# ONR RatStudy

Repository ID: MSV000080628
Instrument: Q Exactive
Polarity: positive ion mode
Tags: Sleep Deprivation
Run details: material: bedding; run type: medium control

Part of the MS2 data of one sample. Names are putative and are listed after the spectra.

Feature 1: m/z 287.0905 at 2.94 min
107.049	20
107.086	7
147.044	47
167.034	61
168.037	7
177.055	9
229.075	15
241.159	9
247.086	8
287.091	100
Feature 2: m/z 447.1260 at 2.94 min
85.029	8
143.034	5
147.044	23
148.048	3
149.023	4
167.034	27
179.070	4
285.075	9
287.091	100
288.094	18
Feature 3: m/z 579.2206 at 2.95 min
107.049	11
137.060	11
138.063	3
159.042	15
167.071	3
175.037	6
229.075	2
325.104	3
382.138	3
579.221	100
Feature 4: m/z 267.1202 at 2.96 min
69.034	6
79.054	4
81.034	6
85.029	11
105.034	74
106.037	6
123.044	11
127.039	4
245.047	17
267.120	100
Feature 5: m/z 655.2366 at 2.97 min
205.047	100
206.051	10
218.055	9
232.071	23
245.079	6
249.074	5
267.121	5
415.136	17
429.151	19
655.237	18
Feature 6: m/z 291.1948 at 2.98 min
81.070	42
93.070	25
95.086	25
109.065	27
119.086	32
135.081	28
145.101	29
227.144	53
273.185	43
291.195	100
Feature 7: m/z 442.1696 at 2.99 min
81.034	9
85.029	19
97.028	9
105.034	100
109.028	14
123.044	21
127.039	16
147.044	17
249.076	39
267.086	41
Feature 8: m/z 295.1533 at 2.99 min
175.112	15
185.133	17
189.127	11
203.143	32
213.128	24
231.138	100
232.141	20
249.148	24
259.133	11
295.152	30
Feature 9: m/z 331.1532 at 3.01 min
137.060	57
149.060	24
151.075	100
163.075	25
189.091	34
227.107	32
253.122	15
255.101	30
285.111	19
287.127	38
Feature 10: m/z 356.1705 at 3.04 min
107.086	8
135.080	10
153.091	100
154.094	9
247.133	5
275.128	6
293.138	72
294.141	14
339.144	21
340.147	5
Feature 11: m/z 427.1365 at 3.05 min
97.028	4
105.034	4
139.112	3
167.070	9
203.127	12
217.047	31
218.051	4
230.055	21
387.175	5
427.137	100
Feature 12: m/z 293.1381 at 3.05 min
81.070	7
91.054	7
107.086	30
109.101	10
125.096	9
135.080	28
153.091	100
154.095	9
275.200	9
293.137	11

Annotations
1 (287.0905): Ion formula C16H15O5+; adduct and structure open.
2 (447.1260): Main product ions: 287.091 C16H15O5+, 167.034 C8H7O4+, 147.044 C9H7O2+. Ion C22H23O10+, likely [M+H]+ of C22H22O10; structure open. Likely class: Flavonoids.
3 (579.2206): Peaks explained: 325.104 C17H18NaO5+, 175.037 C8H8NaO3+, 167.071 C9H11O3+, 159.042 C8H8NaO2+, 137.060 C8H9O2+, 107.049 C7H7O+. Ion C30H36NaO10+, likely [M+Na]+ of C30H36O10; structure open.
4 (267.1202): Ion C12H20NaO5+, likely [M+Na]+ of C12H20O5; structure open. This ion alone may not settle the call.
5 (655.2366): Peaks explained: 429.151 C21H26NaO8+, 249.074 C11H14NaO5+, 245.079 C12H14NaO4+, 205.047 C9H10NaO4+. Ion C32H40NaO13+, likely [M+Na]+ of C32H40O13; structure open.
Possible structures for C32H40O13 [M+Na]+ (probability): COc1cc(C(O)C(CO)Oc2c(OC)cc(C(O)C(CO)Oc3c(OC)cc(C=CCO)cc3OC)cc2OC)ccc1O (in silico) 0.08; COc1cc(C(O)C(CO)Oc2c(OC)cc(C=CCO)cc2OC)ccc1OC(CO)C(O)c1cc(OC)c(O)c(OC)c1 (in silico) 0.03; something else 0.89
6 (291.1948): Peaks explained: 273.185 C18H25O2+, 145.101 C11H13+, 135.081 C9H11O+, 119.086 C9H11+, 109.065 C7H9O+, 81.070 C6H9+. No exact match. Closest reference: FA 18:3;O2 ([M+H-H2O]+ 293.2111), shifted by -2.0157 (-H2). That gives C18H27O3+. The scaffold is a hypothesis.
7 (442.1696): Ion C20H28NO10+, likely [M+NH4]+ of C20H24O10; structure open.
8 (295.1533): Ion formula C16H23O5+; adduct and structure open. This ion alone may not settle the call.
9 (331.1532): Peaks explained: 151.075 C9H11O2+, 137.060 C8H9O2+. Ion formula C19H23O5+; adduct and structure open.
10 (356.1705): Ion C17H26NO7+, likely [M+NH4]+ of C17H22O7; structure open.
11 (427.1365): Ion C21H24NaO8+, likely [M+Na]+ of C21H24O8; structure open.
Possible structures for C21H24O8 [M+Na]+ (probability): armaosigenin, COc1cc(C(O)C(CO)Oc2c(OC)cc(C=CC=O)cc2OC)ccc1O 0.15; Nitidanin, COc1cc(C2Oc3cc(C=CCO)cc(OC)c3OC2CO)cc(OC)c1O 0.06; C=CC(O)c1cc(OC)c2c(c1)OC(c1cc(OC)c(O)c(OC)c1)C(CO)O2 0.03; something else 0.76
12 (293.1381): Best ion formula, uncertain: C16H21O5+.
